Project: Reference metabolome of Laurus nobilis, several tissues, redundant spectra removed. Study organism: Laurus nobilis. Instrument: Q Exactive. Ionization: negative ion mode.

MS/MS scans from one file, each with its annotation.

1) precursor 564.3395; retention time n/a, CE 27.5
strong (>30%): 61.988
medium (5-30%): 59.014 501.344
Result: Level 4: C27H50NO11-.

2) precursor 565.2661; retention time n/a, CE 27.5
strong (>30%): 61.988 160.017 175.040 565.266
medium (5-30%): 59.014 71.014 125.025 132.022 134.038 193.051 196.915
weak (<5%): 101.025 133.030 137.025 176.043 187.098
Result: Main product ions: 193.051 C10H9O4-, 175.040 C10H7O3-, 71.014 C3H3O2-. Ion formula C29H41O11-; adduct and structure open.

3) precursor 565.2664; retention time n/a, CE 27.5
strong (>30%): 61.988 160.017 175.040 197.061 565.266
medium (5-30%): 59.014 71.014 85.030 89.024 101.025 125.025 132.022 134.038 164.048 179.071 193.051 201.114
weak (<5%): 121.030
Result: Peaks explained: 197.061 C13H9O2-, 193.051 C10H9O4-, 175.040 C10H7O3-, 59.014 C2H3O2-. Ion formula C29H41O11-; adduct and structure open.

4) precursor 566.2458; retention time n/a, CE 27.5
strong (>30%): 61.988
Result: Level 4: C24H40NO14-.

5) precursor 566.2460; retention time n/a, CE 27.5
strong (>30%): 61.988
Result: Level 4: C24H40NO14-.

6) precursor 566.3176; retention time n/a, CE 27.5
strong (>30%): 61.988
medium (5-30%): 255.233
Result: No confident match or formula.

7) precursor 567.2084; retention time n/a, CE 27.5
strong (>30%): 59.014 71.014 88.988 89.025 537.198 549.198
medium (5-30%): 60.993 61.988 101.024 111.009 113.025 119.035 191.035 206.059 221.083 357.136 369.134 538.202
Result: Main product ions: 537.198 C26H33O12-, 88.988 C2HO4-. Ion formula probably C27H35O13-.

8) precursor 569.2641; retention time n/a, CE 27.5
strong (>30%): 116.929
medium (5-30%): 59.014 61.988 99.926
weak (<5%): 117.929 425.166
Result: Unknown.

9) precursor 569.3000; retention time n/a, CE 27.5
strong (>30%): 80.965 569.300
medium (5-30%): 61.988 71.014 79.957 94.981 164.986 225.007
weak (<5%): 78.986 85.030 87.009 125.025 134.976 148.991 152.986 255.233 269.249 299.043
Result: Main product ions: 225.007 C6H9O7S-, 80.965 HO3S-. Ion formula C26H49O11S-; adduct and structure open. Class: Glycerolipids.

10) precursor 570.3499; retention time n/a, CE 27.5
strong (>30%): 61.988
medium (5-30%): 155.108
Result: Precursor ion composition C26H52NO12-; no structure assigned.

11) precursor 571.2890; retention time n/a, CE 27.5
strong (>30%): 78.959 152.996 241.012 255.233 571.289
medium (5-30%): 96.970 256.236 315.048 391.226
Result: Fragment formulas: 255.233 C16H31O2-, 241.012 C6H10O8P-, 152.996 C3H6O5P-, 78.959 O3P-. [M-H]- of LPI 16:0, C25H49O12P (rule-based lipid annotation).

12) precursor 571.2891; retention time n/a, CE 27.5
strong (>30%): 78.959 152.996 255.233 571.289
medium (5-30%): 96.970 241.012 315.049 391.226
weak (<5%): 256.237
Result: Fragments: 315.049 C9H16O10P-, 255.233 C16H31O2-, 241.012 C6H10O8P-, 152.996 C3H6O5P-, 96.970 H2O4P-, 78.959 O3P-. Level 3: LPI 16:0 | C25H49O12P | [M-H]-. The spectrum gives chain length, not branching or attachment site.

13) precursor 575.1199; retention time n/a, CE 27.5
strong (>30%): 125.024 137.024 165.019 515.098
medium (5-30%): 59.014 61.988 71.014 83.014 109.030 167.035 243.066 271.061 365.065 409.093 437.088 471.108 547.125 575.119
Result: Fragment formulas: 515.098 C28H19O10-, 165.019 C8H5O4-, 137.024 C7H5O3-, 125.024 C6H5O3-. Ion formula C30H23O12-; adduct and structure open.

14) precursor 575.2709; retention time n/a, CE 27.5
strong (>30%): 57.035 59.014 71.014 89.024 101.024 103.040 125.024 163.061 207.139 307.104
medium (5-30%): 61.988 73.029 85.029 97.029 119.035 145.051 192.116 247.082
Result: Fragments: 207.139 C13H19O2-, 163.061 C6H11O5-, 125.024 C6H5O3-, 101.024 C4H5O3-, 71.014 C3H3O2-, 59.014 C2H3O2-. Ion formula C27H43O13-; adduct and structure open.

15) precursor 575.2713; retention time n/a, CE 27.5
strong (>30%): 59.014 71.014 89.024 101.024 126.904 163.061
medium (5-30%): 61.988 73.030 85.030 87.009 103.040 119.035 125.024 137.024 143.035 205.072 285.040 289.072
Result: Fragment formulas: 163.061 C6H11O5-, 59.014 C2H3O2-. Ion formula C27H43O13-; adduct and structure open.

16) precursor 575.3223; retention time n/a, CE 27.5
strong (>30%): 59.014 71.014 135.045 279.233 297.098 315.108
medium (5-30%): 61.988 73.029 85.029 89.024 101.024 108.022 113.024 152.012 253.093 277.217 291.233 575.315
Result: Fragments: 315.108 C14H19O8-, 135.045 C8H7O2-. Ion formula C32H47O9-; adduct and structure open.

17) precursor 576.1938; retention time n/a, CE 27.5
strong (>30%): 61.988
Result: The ion is best explained as C24H34NO15-.

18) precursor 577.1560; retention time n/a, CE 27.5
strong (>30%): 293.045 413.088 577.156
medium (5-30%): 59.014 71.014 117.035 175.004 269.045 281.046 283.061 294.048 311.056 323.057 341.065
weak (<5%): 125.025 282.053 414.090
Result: Vitexin-2''-O-rhamnoside, CC1OC(OC2C(c3c(O)cc(O)c4c(=O)cc(-c5ccc(O)cc5)oc34)OC(CO)C(O)C2O)C(O)C(O)C1O or a close isomer (C27H30O14, [M-H]-).
Ranked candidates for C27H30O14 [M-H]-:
- Vitexin-2''-O-rhamnoside, CC1OC(OC2C(c3c(O)cc(O)c4c(=O)cc(-c5ccc(O)cc5)oc34)OC(CO)C(O)C2O)C(O)C(O)C1O (0.49)
- CC1OC(Oc2ccccc2-c2cc(=O)c3c(O)cc(O)c(C4OC(CO)C(O)C(O)C4O)c3o2)C(O)C(O)C1O (0.03)
- none of these (0.48)

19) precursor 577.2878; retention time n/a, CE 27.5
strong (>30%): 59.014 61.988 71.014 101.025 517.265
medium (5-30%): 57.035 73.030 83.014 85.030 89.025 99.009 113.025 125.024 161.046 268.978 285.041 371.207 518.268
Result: Peaks explained: 517.265 C25H41O11-, 101.025 C4H5O3-, 71.014 C3H3O2-, 59.014 C2H3O2-. Ion formula C27H45O13-; adduct and structure open.

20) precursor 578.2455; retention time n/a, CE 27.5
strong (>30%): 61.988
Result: Formula only (level 4): ion C25H40NO14-; adduct uncertain.

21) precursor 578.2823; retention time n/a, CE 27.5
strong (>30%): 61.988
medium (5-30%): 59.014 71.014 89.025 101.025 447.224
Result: The ion is best explained as C26H44NO13-.

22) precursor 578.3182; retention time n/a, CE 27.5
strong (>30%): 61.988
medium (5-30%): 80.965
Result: Unassigned.

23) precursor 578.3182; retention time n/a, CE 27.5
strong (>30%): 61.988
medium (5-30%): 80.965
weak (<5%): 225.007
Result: Not annotated.

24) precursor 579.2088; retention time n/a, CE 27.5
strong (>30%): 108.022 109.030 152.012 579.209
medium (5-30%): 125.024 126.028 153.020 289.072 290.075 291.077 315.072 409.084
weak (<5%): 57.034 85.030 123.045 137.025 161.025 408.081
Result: Main product ions: 289.072 C15H13O6-, 153.020 C7H5O4-, 137.025 C7H5O3-, 125.024 C6H5O3-, 109.030 C6H5O2-, 57.034 C3H5O-. Likely formula C28H36O13 ([M-H]-, ion C28H35O13-).

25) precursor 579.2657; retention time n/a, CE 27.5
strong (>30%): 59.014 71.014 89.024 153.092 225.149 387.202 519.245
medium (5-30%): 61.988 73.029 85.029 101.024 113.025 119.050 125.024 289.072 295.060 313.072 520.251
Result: Main product ions: 519.245 C24H39O12-, 225.149 C13H21O3-, 71.014 C3H3O2-. Ion formula C26H43O14-; adduct and structure open.

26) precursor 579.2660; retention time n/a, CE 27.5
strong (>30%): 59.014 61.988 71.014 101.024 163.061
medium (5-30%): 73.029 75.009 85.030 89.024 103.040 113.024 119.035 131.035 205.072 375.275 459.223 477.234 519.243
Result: Fragments: 101.024 C4H5O3-, 59.014 C2H3O2-. Ion formula C26H43O14-; adduct and structure open.

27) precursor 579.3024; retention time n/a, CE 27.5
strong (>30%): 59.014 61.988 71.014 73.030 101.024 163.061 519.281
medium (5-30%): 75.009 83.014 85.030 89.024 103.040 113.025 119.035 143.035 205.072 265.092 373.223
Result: Peaks explained: 163.061 C6H11O5-, 101.024 C4H5O3-, 71.014 C3H3O2-, 59.014 C2H3O2-. Ion formula C27H47O13-; adduct and structure open.

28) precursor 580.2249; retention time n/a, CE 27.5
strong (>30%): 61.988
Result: Unknown.

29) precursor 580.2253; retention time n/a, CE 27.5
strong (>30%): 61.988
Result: The ion is best explained as C24H38NO15-.
